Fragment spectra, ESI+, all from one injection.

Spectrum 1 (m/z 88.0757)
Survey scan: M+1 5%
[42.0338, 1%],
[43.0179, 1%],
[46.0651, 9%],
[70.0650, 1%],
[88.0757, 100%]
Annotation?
Composition C4H10NO+; not identified further. Possibly formed in the source. Estimated probability 1.00. RT 6.8 min. Energy setting: 30.
Annotated peaks: 88.0757 C4H10NO+ precursor | 70.0650 C4H8N+ loss of H2O | 46.0651 C2H8N+ loss of C2H2O | 43.0179 C2H3O+ loss of C2H7N | 42.0338 C2H4N+ loss of C2H6O

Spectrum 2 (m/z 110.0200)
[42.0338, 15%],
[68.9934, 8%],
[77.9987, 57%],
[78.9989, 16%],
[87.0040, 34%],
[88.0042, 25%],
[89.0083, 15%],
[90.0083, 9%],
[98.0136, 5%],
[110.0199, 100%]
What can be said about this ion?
Unassigned. RT 6.8 min. Energy setting: 30.

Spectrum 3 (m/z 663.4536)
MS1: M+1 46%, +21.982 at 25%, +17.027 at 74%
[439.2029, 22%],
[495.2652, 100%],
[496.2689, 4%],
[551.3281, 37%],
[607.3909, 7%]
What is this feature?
C42H63O4P, seen as [M+H]+. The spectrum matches Tris(2,4-di-tert-butylphenyl)phosphate, CC(C)(C)c1ccc(OP(=O)(Oc2ccc(C(C)(C)C)cc2C(C)(C)C)Oc2ccc(C(C)(C)C)cc2C(C)(C)C)c(C(C)(C)C)c1 (MSI level 2). RT 6.8 min. Energy setting: 30.
Annotated peaks: 607.3909 C38H56O4P+ loss of C4H8 | 551.3281 C34H48O4P+ | 495.2652 C30H40O4P+ | 439.2029 C26H32O4P+

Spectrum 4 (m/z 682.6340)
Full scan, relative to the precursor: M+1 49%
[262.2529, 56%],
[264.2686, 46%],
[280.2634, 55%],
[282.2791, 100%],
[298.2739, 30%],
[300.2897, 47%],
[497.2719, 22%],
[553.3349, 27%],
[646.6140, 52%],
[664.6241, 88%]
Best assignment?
C42H84NO5+; most likely C42H83NO5 as [M+H]+. No structure assigned. Estimated probability 0.99. RT 6.8 min. Energy setting: 30.
Annotated peaks: 664.6241 C42H82NO4+ loss of H2O | 646.6140 C42H80NO3+ loss of 2 H2O | 300.2897 C18H38NO2+ | 298.2739 C18H36NO2+ | 282.2791 C18H36NO+ | 280.2634 C18H34NO+ | 264.2686 C18H34N+ | 262.2529 C18H32N+

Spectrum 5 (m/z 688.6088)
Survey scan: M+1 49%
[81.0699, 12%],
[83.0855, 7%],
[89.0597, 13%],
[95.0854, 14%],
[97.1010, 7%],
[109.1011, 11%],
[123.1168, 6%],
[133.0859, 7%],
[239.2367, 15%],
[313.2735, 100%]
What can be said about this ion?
Ion formula probably C40H82NO7+. Estimated probability 0.64. RT 6.8 min. Energy setting: 30.
Annotated peaks: 313.2735 C19H37O3+ | 239.2367 C16H31O+ | 123.1168 C9H15+ | 109.1011 C8H13+ | 97.1010 C7H13+ | 95.0854 C7H11+ | 83.0855 C6H11+ | 81.0699 C6H9+

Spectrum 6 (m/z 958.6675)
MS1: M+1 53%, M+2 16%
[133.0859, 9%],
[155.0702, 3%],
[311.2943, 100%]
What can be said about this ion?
No annotation. RT 6.8 min. Energy setting: 30.

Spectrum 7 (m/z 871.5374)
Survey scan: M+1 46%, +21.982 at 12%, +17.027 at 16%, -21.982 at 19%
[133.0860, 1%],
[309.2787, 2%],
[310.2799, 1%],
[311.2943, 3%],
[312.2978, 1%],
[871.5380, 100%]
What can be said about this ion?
Unassigned. RT 6.8 min. Energy setting: 30.

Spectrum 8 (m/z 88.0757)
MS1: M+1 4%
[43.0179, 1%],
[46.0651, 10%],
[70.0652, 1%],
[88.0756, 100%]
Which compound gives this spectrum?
Composition C4H10NO+; not identified further. Possibly formed in the source. Estimated probability 1.00. RT 6.9 min. Energy setting: 30.
Annotated peaks: 88.0756 C4H10NO+ precursor | 70.0652 C4H8N+ loss of H2O | 46.0651 C2H8N+ loss of C2H2O | 43.0179 C2H3O+ loss of C2H7N

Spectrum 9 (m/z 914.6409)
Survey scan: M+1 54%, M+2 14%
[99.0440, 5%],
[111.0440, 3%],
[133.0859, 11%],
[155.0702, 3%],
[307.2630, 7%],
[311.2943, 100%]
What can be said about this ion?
Not annotated. RT 6.9 min. Energy setting: 30.

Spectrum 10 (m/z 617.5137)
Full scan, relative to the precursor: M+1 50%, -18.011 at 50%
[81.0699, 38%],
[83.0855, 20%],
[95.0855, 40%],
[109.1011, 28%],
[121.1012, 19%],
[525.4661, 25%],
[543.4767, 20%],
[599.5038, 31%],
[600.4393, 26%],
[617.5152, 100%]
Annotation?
Ion formula probably C39H69O5+. Estimated probability 0.70. RT 6.9 min. Energy setting: 30.
Annotated peaks: 617.5152 C39H69O5+ precursor | 599.5038 C39H67O4+ loss of H2O | 543.4767 C36H63O3+ loss of C3H6O2 | 525.4661 C36H61O2+ loss of C3H8O3 | 121.1012 C9H13+ | 109.1011 C8H13+ | 95.0855 C7H11+ | 83.0855 C6H11+ | 81.0699 C6H9+

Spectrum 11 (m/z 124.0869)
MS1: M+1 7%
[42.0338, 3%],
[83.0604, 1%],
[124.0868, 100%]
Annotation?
Composition C6H10N3+; not identified further. Estimated probability 0.98. RT 6.9 min. Energy setting: 30.
Annotated peaks: 124.0868 C6H10N3+ precursor | 83.0604 C4H7N2+ loss of C2H3N | 42.0338 C2H4N+ loss of C4H6N2

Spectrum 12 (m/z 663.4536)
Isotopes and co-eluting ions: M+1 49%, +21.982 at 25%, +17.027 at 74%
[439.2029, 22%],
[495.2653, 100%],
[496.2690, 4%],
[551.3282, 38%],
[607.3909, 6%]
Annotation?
[M+H]+, C42H63O4P, CC(C)(C)c1ccc(OP(=O)(Oc2ccc(C(C)(C)C)cc2C(C)(C)C)Oc2ccc(C(C)(C)C)cc2C(C)(C)C)c(C(C)(C)C)c1, Tris(2,4-di-tert-butylphenyl)phosphate [level 2]. RT 6.9 min. Energy setting: 30.
Annotated peaks: 607.3909 C38H56O4P+ loss of C4H8 | 551.3282 C34H48O4P+ | 495.2653 C30H40O4P+ | 439.2029 C26H32O4P+

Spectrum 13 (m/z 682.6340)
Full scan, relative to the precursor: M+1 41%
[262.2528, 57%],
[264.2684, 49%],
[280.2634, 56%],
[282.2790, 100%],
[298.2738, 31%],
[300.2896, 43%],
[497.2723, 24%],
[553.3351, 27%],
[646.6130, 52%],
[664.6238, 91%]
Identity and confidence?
C42H84NO5+; most likely C42H83NO5 as [M+H]+. No structure assigned. Estimated probability 0.99. RT 6.9 min. Energy setting: 30.
Annotated peaks: 664.6238 C42H82NO4+ loss of H2O | 646.6130 C42H80NO3+ loss of 2 H2O | 300.2896 C18H38NO2+ | 298.2738 C18H36NO2+ | 282.2790 C18H36NO+ | 280.2634 C18H34NO+ | 264.2684 C18H34N+ | 262.2528 C18H32N+

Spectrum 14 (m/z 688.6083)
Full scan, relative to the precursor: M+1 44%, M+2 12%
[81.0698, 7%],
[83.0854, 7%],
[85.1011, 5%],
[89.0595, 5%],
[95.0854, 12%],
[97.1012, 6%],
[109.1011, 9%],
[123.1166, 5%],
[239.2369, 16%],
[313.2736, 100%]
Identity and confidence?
Ion formula probably C40H82NO7+. Estimated probability 0.64. RT 6.9 min. Energy setting: 30.
Annotated peaks: 313.2736 C19H37O3+ | 239.2369 C16H31O+ | 123.1166 C9H15+ | 109.1011 C8H13+ | 97.1012 C7H13+ | 95.0854 C7H11+ | 85.1011 C6H13+ | 83.0854 C6H11+ | 81.0698 C6H9+

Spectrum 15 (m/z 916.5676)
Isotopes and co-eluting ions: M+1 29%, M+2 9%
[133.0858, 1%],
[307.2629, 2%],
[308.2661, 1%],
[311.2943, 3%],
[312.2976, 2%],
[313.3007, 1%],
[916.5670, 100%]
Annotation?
No annotation. RT 6.9 min. Energy setting: 30.

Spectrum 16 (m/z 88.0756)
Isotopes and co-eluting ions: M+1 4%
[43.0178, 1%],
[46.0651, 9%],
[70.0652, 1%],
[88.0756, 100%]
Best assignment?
C4H10NO+; most likely C4H9NO as [M+H]+. No structure assigned. Estimated probability 0.99. RT 6.9 min. Energy setting: 30.
Annotated peaks: 88.0756 C4H10NO+ precursor | 70.0652 C4H8N+ loss of H2O | 46.0651 C2H8N+ loss of C2H2O | 43.0178 C2H3O+ loss of C2H7N
Chance of each structure for C4H9NO [M+H]+: Dimethylacetamide, CC(=O)N(C)C: 0.37 | N-ethylacetamide, CCNC(C)=O: 0.11 | something else: 0.52

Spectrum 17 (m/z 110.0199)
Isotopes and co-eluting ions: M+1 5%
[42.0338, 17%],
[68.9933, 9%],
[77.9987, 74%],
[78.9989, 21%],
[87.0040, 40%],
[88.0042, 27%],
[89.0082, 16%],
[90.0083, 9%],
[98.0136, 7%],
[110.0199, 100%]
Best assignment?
Unknown. RT 6.9 min. Energy setting: 30.

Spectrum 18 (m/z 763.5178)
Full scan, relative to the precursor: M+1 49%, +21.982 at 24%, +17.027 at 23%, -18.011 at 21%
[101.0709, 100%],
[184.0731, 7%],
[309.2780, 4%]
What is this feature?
Not annotated. RT 6.9 min. Energy setting: 30.

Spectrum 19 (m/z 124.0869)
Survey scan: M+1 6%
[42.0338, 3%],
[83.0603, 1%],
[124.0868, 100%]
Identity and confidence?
Composition C6H10N3+; not identified further. Estimated probability 0.98. RT 7.0 min. Energy setting: 30.
Annotated peaks: 124.0868 C6H10N3+ precursor | 83.0603 C4H7N2+ loss of C2H3N | 42.0338 C2H4N+ loss of C4H6N2

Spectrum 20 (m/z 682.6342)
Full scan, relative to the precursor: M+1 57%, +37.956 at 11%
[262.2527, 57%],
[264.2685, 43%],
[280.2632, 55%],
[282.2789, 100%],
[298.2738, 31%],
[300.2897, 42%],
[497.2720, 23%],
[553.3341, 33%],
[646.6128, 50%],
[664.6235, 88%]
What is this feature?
C42H84NO5+; most likely C42H83NO5 as [M+H]+. No structure assigned. Estimated probability 0.99. RT 7.0 min. Energy setting: 30.
Annotated peaks: 664.6235 C42H82NO4+ loss of H2O | 646.6128 C42H80NO3+ loss of 2 H2O | 300.2897 C18H38NO2+ | 298.2738 C18H36NO2+ | 282.2789 C18H36NO+ | 280.2632 C18H34NO+ | 264.2685 C18H34N+ | 262.2527 C18H32N+

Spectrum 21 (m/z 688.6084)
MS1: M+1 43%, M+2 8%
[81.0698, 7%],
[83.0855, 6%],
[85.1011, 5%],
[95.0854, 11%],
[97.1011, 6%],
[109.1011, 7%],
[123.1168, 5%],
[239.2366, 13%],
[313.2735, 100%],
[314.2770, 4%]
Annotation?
Ion formula probably C40H82NO7+. Estimated probability 0.64. RT 7.0 min. Energy setting: 30.
Annotated peaks: 313.2735 C19H37O3+ | 239.2366 C16H31O+ | 123.1168 C9H15+ | 109.1011 C8H13+ | 97.1011 C7H13+ | 95.0854 C7H11+ | 85.1011 C6H13+ | 83.0855 C6H11+ | 81.0698 C6H9+

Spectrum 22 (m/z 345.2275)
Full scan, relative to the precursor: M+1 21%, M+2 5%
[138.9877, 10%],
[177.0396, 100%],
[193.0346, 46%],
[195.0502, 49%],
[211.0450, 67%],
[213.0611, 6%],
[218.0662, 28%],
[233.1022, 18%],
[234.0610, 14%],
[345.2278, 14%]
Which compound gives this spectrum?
Unassigned. RT 7.0 min. Energy setting: 30.

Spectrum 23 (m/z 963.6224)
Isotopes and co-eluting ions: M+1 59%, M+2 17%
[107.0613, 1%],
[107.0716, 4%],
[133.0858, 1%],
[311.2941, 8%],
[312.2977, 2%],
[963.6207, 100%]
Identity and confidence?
Unknown. RT 7.0 min. Energy setting: 30.

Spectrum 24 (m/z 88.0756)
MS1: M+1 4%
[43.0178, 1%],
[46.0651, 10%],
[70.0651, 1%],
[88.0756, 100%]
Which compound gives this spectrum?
C4H10NO+; most likely C4H9NO as [M+H]+. No structure assigned. Estimated probability 0.99. RT 7.0 min. Energy setting: 30.
Annotated peaks: 88.0756 C4H10NO+ precursor | 70.0651 C4H8N+ loss of H2O | 46.0651 C2H8N+ loss of C2H2O | 43.0178 C2H3O+ loss of C2H7N
Chance of each structure for C4H9NO [M+H]+: Dimethylacetamide, CC(=O)N(C)C: 0.37 | N-ethylacetamide, CCNC(C)=O: 0.11 | something else: 0.52

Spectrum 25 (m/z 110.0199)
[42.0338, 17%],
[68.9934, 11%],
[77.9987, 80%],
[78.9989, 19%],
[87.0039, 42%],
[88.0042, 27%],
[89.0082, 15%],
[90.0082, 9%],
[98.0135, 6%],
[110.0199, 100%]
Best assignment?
Not annotated. RT 7.0 min. Energy setting: 30.

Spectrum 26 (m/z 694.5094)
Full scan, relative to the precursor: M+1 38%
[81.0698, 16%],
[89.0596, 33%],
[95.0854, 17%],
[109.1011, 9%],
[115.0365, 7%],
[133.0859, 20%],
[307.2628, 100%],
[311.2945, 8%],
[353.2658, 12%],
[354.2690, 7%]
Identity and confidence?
C36H72NO11+; most likely C36H68O11 as [M+NH4]+. No structure assigned. Estimated probability 0.91. RT 7.0 min. Energy setting: 30.
Annotated peaks: 311.2945 C20H39O2+ | 307.2628 C20H35O2+ | 133.0859 C6H13O3+ | 109.1011 C8H13+ | 95.0854 C7H11+ | 89.0596 C4H9O2+ | 81.0698 C6H9+
Chance of each structure for C36H68O11 [M+NH4]+: CCCCCC=CCC=CCCCCCCCC(=O)OCCOCCOCCOCCOCCOCCOCCOCCOCCO (in silico): 0.22 | something else: 0.78

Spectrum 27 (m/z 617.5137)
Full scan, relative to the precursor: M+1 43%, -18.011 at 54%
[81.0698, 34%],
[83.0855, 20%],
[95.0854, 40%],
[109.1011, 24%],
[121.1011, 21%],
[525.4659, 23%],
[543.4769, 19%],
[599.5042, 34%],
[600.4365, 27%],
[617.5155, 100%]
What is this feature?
Ion formula probably C39H69O5+. Estimated probability 0.70. RT 7.0 min. Energy setting: 30.
Annotated peaks: 617.5155 C39H69O5+ precursor | 599.5042 C39H67O4+ loss of H2O | 543.4769 C36H63O3+ loss of C3H6O2 | 525.4659 C36H61O2+ loss of C3H8O3 | 121.1011 C9H13+ | 109.1011 C8H13+ | 95.0854 C7H11+ | 83.0855 C6H11+ | 81.0698 C6H9+

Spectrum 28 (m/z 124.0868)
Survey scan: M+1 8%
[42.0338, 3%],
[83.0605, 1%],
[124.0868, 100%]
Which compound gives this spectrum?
Composition C6H10N3+; not identified further. Estimated probability 0.98. RT 7.0 min. Energy setting: 30.
Annotated peaks: 124.0868 C6H10N3+ precursor | 83.0605 C4H7N2+ loss of C2H3N | 42.0338 C2H4N+ loss of C4H6N2

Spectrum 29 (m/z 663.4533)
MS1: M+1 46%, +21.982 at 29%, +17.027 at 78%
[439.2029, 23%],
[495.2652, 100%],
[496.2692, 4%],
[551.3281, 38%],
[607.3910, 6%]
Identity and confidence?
Level 2: Tris(2,4-di-tert-butylphenyl)phosphate | C42H63O4P | [M+H]+ | CC(C)(C)c1ccc(OP(=O)(Oc2ccc(C(C)(C)C)cc2C(C)(C)C)Oc2ccc(C(C)(C)C)cc2C(C)(C)C)c(C(C)(C)C)c1. RT 7.0 min. Energy setting: 30.
Annotated peaks: 607.3910 C38H56O4P+ loss of C4H8 | 551.3281 C34H48O4P+ | 495.2652 C30H40O4P+ | 439.2029 C26H32O4P+

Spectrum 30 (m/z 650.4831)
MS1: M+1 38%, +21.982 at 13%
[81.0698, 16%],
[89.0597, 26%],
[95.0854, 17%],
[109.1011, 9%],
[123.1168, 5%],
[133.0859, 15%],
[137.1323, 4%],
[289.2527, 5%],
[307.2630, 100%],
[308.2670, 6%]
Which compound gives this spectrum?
C34H68NO10+; most likely C34H64O10 as [M+NH4]+. No structure assigned. Likely class: Fatty Acyls. Estimated probability 0.93. RT 7.0 min. Energy setting: 30.
Annotated peaks: 307.2630 C20H35O2+ | 289.2527 C20H33O+ | 123.1168 C9H15+ | 109.1011 C8H13+ | 95.0854 C7H11+ | 81.0698 C6H9+
Chance of each structure for C34H64O10 [M+NH4]+: CCCCCC=CCC=CCCCCCCCC(=O)OCCOCCOCCOCCOCCOCCOCCOCCO (in silico): 0.19 | something else: 0.81

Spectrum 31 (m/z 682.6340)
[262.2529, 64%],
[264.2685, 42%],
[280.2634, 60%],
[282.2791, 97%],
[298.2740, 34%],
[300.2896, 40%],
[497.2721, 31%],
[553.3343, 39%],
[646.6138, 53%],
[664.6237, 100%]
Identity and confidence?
C42H84NO5+; most likely C42H83NO5 as [M+H]+. No structure assigned. Likely class: Sphingolipids. Estimated probability 0.99. RT 7.0 min. Energy setting: 30.
Annotated peaks: 664.6237 C42H82NO4+ loss of H2O | 646.6138 C42H80NO3+ loss of 2 H2O | 300.2896 C18H38NO2+ | 298.2740 C18H36NO2+ | 282.2791 C18H36NO+ | 280.2634 C18H34NO+ | 264.2685 C18H34N+ | 262.2529 C18H32N+

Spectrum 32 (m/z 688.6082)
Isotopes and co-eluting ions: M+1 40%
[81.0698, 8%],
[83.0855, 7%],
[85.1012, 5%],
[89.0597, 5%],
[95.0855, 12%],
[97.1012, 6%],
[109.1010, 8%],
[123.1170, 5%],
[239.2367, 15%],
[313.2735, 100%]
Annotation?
Ion formula probably C40H82NO7+. Estimated probability 0.64. RT 7.0 min. Energy setting: 30.
Annotated peaks: 313.2735 C19H37O3+ | 239.2367 C16H31O+ | 123.1170 C9H15+ | 109.1010 C8H13+ | 97.1012 C7H13+ | 95.0855 C7H11+ | 85.1012 C6H13+ | 83.0855 C6H11+ | 81.0698 C6H9+

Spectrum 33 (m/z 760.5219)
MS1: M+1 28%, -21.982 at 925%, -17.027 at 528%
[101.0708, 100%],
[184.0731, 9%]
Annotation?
Not annotated. RT 7.1 min. Energy setting: 30.

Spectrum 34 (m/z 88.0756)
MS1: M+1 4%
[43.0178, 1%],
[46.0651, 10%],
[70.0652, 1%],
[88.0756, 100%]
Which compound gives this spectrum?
C4H10NO+; most likely C4H9NO as [M+H]+. No structure assigned. Estimated probability 0.99. RT 7.1 min. Energy setting: 30.
Annotated peaks: 88.0756 C4H10NO+ precursor | 70.0652 C4H8N+ loss of H2O | 46.0651 C2H8N+ loss of C2H2O | 43.0178 C2H3O+ loss of C2H7N
Chance of each structure for C4H9NO [M+H]+: Dimethylacetamide, CC(=O)N(C)C: 0.37 | N-ethylacetamide, CCNC(C)=O: 0.11 | something else: 0.52

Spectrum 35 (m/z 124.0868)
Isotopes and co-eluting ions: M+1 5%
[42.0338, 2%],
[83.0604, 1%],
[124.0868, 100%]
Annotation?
Composition C6H10N3+; not identified further. Estimated probability 0.98. RT 7.1 min. Energy setting: 30.
Annotated peaks: 124.0868 C6H10N3+ precursor | 83.0604 C4H7N2+ loss of C2H3N | 42.0338 C2H4N+ loss of C4H6N2

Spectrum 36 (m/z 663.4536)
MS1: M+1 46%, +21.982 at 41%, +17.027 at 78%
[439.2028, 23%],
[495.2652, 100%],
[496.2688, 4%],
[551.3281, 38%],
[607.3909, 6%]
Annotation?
Putatively Tris(2,4-di-tert-butylphenyl)phosphate (C42H63O4P, [M+H]+): CC(C)(C)c1ccc(OP(=O)(Oc2ccc(C(C)(C)C)cc2C(C)(C)C)Oc2ccc(C(C)(C)C)cc2C(C)(C)C)c(C(C)(C)C)c1. RT 7.1 min. Energy setting: 30.
Annotated peaks: 607.3909 C38H56O4P+ loss of C4H8 | 551.3281 C34H48O4P+ | 495.2652 C30H40O4P+ | 439.2028 C26H32O4P+

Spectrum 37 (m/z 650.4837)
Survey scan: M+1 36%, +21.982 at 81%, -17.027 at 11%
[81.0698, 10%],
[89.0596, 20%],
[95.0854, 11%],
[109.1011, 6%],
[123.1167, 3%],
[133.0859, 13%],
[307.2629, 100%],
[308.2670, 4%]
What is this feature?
C34H68NO10+; most likely C34H64O10 as [M+NH4]+. No structure assigned. Likely class: Fatty Acyls. Estimated probability 0.94. RT 7.1 min. Energy setting: 30.
Annotated peaks: 307.2629 C20H35O2+ | 109.1011 C8H13+ | 95.0854 C7H11+ | 81.0698 C6H9+
Chance of each structure for C34H64O10 [M+NH4]+: CCCCCC=CCC=CCCCCCCCC(=O)OCCOCCOCCOCCOCCOCCOCCOCCO (in silico): 0.19 | something else: 0.81

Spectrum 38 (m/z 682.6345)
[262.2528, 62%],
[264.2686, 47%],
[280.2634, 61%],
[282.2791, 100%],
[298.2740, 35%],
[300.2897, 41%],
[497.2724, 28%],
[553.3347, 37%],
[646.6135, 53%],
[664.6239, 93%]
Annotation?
C42H84NO5+; most likely C42H83NO5 as [M+H]+. No structure assigned. Likely class: Sphingolipids. Estimated probability 0.99. RT 7.1 min. Energy setting: 30.
Annotated peaks: 664.6239 C42H82NO4+ loss of H2O | 646.6135 C42H80NO3+ loss of 2 H2O | 300.2897 C18H38NO2+ | 298.2740 C18H36NO2+ | 282.2791 C18H36NO+ | 280.2634 C18H34NO+ | 264.2686 C18H34N+ | 262.2528 C18H32N+

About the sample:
Sample origin: Lacticaseibacillus casei
MS platform: Thermo Orbitrap Exploris 120
This injection: dose: 1.5 mM; method: positive ion mode, reversed phase; time: 2 hours; treatment: hydrogen peroxide oxidative stress; medium: MRS; material: bacterial cells; genotype: evolved strain
Dataset: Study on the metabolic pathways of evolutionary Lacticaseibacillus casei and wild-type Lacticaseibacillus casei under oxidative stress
